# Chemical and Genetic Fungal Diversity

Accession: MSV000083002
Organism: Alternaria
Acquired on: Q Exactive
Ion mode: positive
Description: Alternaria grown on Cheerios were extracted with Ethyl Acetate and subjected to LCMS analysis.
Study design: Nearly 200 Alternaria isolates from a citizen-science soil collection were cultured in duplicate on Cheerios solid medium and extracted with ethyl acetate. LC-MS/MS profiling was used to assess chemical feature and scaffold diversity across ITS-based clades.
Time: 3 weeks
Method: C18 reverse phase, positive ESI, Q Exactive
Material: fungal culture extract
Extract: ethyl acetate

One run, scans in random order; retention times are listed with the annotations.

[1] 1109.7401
strong (>30%): 100.1118 [C6H14N+] 212.1275 [C11H18NO3+] 452.3105 [C24H42N3O5+]
medium (5-30%): 184.1327 [C10H18NO2+] 453.3137
weak (<5%): 213.1310 297.2164 325.2112 [C17H29N2O4+]
Interpretation: Composition C56H101N8O14+; not identified further. Another ion of the same compound would help confirm this. RT = 4.83 min

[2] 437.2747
strong (>30%): 70.0651 [C4H8N+] 100.1119 [C6H14N+] 136.0755 [C8H10NO+] 169.0967 [C8H13N2O2+] 197.0918 [C9H13N2O3+] 282.1807 [C14H24N3O3+ (loss of C8H13NO2)]
medium (5-30%): 86.0961 [C5H12N+] 165.0881 261.1310 295.1646 [C15H23N2O4+ (loss of C7H14N2O)] 310.1751 [C15H24N3O4+ (loss of C7H13NO)] 320.1481 [C17H22NO5+ (loss of C5H15N3)] 419.2045 437.2710 [precursor]
Interpretation: Likely formula C22H36N4O5 ([M+H]+, ion C22H37N4O5+). RT = 3.82 min

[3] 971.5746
strong (>30%): 115.0863 [C5H11N2O+] 971.5736 [precursor]
medium (5-30%): 70.0650 [C4H8N+] 159.0760 [C6H11N2O3+] 202.0817 [C7H12N3O4+] 228.0972 [C9H14N3O4+] 251.2363 [C17H31O+] 268.2628 [C17H34NO+] 294.2784 [C19H36NO+] 322.2729 [C20H36NO2+] 360.1503 536.2300 [C19H34N7O11+]
weak (<5%): 130.0497 [C5H8NO3+] 343.1230
Interpretation: Likely formula C44H78N10O14 ([M+H]+, ion C44H79N10O14+). RT = 5.45 min

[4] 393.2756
strong (>30%): 393.2740 [precursor]
medium (5-30%): 57.0701 [C4H9+] 69.0699 [C5H9+] 71.0855 [C5H11+] 83.0853 [C6H11+] 149.0230 150.0264 182.1173 375.3036
weak (<5%): 81.0697 [C6H9+] 89.0595 95.0854 [C7H11+] 196.0971 268.1805
Interpretation: Composition C25H38NaO2+; not identified further. Another ion of the same compound would help confirm this. RT = 7.71 min

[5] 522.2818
strong (>30%): 337.2727 [C21H37O3+ (loss of C3H8NO6P)]
medium (5-30%): 67.0542 [C5H7+] 69.0698 [C5H9+] 81.0697 [C6H9+] 83.0853 [C6H11+] 95.0853 [C7H11+] 109.1009 [C8H13+] 198.9739 338.2762
weak (<5%): 55.0545 57.0337 88.0391 [C3H6NO2+] 97.1010 [C7H13+] 306.2782
Interpretation: Composition C24H45NO9P+; not identified further. Class: Glycerophospholipids. RT = 5.99 min

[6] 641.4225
strong (>30%): 58.0653 [C3H8N+] 100.1119 [C6H14N+] 194.1172 [C11H16NO2+] 568.3686 [C28H50N5O7+ (loss of C3H7NO)] 596.3641 [C29H50N5O8+ (loss of C2H7N)]
medium (5-30%): 70.0651 [C4H8N+] 86.0961 [C5H12N+] 157.0969 [C7H13N2O2+] 175.1075 [C7H15N2O3+] 212.1276 [C11H18NO3+] 352.1874 441.2705 [C21H37N4O6+] 597.3666 624.4009
Interpretation: Likely formula C31H53N5O8 ([M+NH4]+, ion C31H57N6O8+). Class: Peptidomimetics. RT = 5.06 min

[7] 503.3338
strong (>30%): 309.2780 [C20H37O2+ (loss of C8H11NaO4)] 503.3325 [precursor]
medium (5-30%): 221.0778 [C10H14NaO4+] 463.2793
weak (<5%): 67.0542 [C5H7+] 69.0698 [C5H9+] 81.0697 [C6H9+] 83.0854 [C6H11+] 95.0853 [C7H11+] 109.1010 [C8H13+] 179.0309 [C7H8NaO4+] 241.0701 [C11H13O6+] 241.1544 310.2813
Interpretation: Likely formula C28H48O6 ([M+Na]+, ion C28H48NaO6+). Another ion of the same compound would help confirm this. RT = 8.54 min

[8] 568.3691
strong (>30%): 114.0547 [C5H8NO2+] 175.1073 [C7H15N2O3+] 182.1171 [C10H16NO2+] 455.2850 [C22H39N4O6+ (loss of C6H11NO)]
medium (5-30%): 58.0653 [C3H8N+] 72.0807 [C4H10N+] 86.0598 [C4H8NO+] 86.0962 [C5H12N+] 157.0968 [C7H13N2O2+] 199.1437 [C10H19N2O2+] 267.1697 [C14H23N2O3+] 271.1645 [C13H23N2O4+] 456.2884 568.3693 [precursor]
Interpretation: Likely formula C28H49N5O7 ([M+H]+, ion C28H50N5O7+). Class: Peptidomimetics. RT = 5.37 min

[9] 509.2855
strong (>30%): 449.2646 [C27H38NaO4+ (loss of C2H4O2)]
medium (5-30%): 57.0701 [C4H9+] 67.0543 [C5H7+] 69.0698 [C5H9+] 81.0698 [C6H9+] 95.0853 [C7H11+] 156.1379 375.3037 376.3061 377.3190 450.2676 467.3121 509.2842 [precursor]
weak (<5%): 71.0856 [C5H11+]
Interpretation: Likely formula C29H42O6 ([M+Na]+, ion C29H42NaO6+). RT = 7.38 min

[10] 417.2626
strong (>30%): 81.0697 [C6H9+] 83.0490 93.0697 [C7H9+] 95.0853 [C7H11+] 107.0853 [C8H11+] 119.0853 [C9H11+] 121.1009 [C9H13+] 133.1009 [C10H13+] 147.1164 [C11H15+] 159.1164 [C12H15+] 165.1270 [C11H17O+] 381.2413 [C25H33O3+ (loss of 2 H2O)] 399.2520 [C25H35O4+ (loss of H2O)] 417.2646 [precursor]
Interpretation: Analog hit: Bufalin | CC12CCC(O)CC1CCC1C2CCC2(C)C(c3ccc(=O)oc3)CCC12O | [M+H]+ | delta +30.0106 | +CH2O. That gives C25H36O5 ([M+H]+). The link is tentative. RT = 4.38 min

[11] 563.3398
strong (>30%): 365.2035 460.2770 [C23H39N3NaO5+ (loss of C4H9NO2)] 563.3399 [precursor]
medium (5-30%): 100.1119 [C6H14N+] 212.1275 [C11H18NO3+] 251.1360 [C11H20N2NaO3+] 252.1198 [C11H19NNaO4+] 351.1879 376.2192 [C18H31N3NaO4+ (loss of C9H17NO3)] 416.2872 [C22H39N3NaO3+ (loss of C5H9NO4)] 430.3033 [C23H41N3NaO3+ (loss of C4H7NO4)] 461.2805 474.2927 [C24H41N3NaO5+ (loss of C3H7NO2)] 478.2872 [C23H41N3NaO6+ (loss of C4H7NO)]
Interpretation: Likely formula C27H48N4O7 ([M+Na]+, ion C27H48N4NaO7+). RT = 4.76 min

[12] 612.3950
strong (>30%): 100.1119 [C6H14N+] 182.1171 [C10H16NO2+] 194.1171 [C11H16NO2+] 212.1277 [C11H18NO3+] 452.3102 [C24H42N3O5+ (loss of C6H12N2O3)]
medium (5-30%): 58.0652 [C3H8N+] 70.0651 [C4H8N+] 114.0548 [C5H8NO2+] 175.1074 [C7H15N2O3+] 184.1327 [C10H18NO2+] 439.2902 [C22H39N4O5+ (loss of C8H15NO3)] 467.2833 537.3655 612.3911 [precursor]
Interpretation: Tentative composition C30H54N5O8+. Another ion of the same compound would help confirm this. RT = 4.62 min

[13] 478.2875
strong (>30%): 365.2034 [C17H30N2NaO5+ (loss of C6H11NO)] 478.2874 [precursor]
medium (5-30%): 252.1200 [C11H19NNaO4+] 366.2067
weak (<5%): 251.1360 253.1233
Interpretation: Likely formula C23H41N3O6 ([M+Na]+, ion C23H41N3NaO6+). RT = 4.53 min

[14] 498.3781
strong (>30%): 69.0698 [C5H9+] 97.0646 [C6H9O+] 115.0751 [C6H11O2+] 145.0645 [C10H9O+] 181.0854 [C10H13O3+] 463.3405 [C28H47O5+ (loss of H2O + NH3)]
medium (5-30%): 79.0541 [C6H7+] 85.0283 [C4H5O2+] 117.0696 [C9H9+] 135.0801 [C9H11O+] 149.0594 [C9H9O2+] 163.0749 [C10H11O2+] 199.0961 [C10H15O4+] 239.0544
Interpretation: Likely formula C28H48O6 ([M+NH4]+, ion C28H52NO6+). RT = 8.53 min

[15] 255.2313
strong (>30%): 57.0701 [C4H9+ (loss of C12H22O2)] 69.0698 [C5H9+ (loss of C11H22O2)] 71.0855 [C5H11+ (loss of C11H20O2)] 81.0698 [C6H9+ (loss of C10H22O2)] 83.0854 [C6H11+ (loss of C10H20O2)] 95.0854 [C7H11+ (loss of C9H20O2)] 97.1010 [C7H13+ (loss of C9H18O2)] 107.0853 [C8H11+ (loss of C8H20O2)] 121.1009 [C9H13+ (loss of C7H18O2)] 135.1164 [C10H15+ (loss of C6H16O2)] 149.1322 214.2159 219.2103 [C16H27+ (loss of 2 H2O)] 237.2208 [C16H29O+ (loss of H2O)]
Interpretation: C16H32O3, seen as [M+H-H2O]+. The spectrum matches 16-hydroxypalmitic acid, C(CCCCCCCCCO)CCCCCC(=O)O (MSI level 2). The spectrum does not place double bonds or branches. RT = 6.60 min

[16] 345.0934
strong (>30%): 263.0908 [C14H15O5+ (loss of C2H3NaO2)]
medium (5-30%): 60.0445 157.0643 [C11H9O+ (loss of C5H9NaO6)] 160.0879 [C11H12O+•] 168.0627 173.0956 [C12H13O+ (loss of C4H5NaO6)] 185.0594 [C12H9O2+ (loss of C4H9NaO5)] 186.1120 201.0904 [C13H13O2+ (loss of C3H5NaO5)] 216.1013 219.0622 [C10H12NaO4+ (loss of C6H6O3)] 231.0645 [C13H11O4+ (loss of C3H7NaO3)] 264.0945 345.0939 [precursor]
Interpretation: Likely formula C16H18O7 ([M+Na]+, ion C16H18NaO7+). RT = 4.08 min
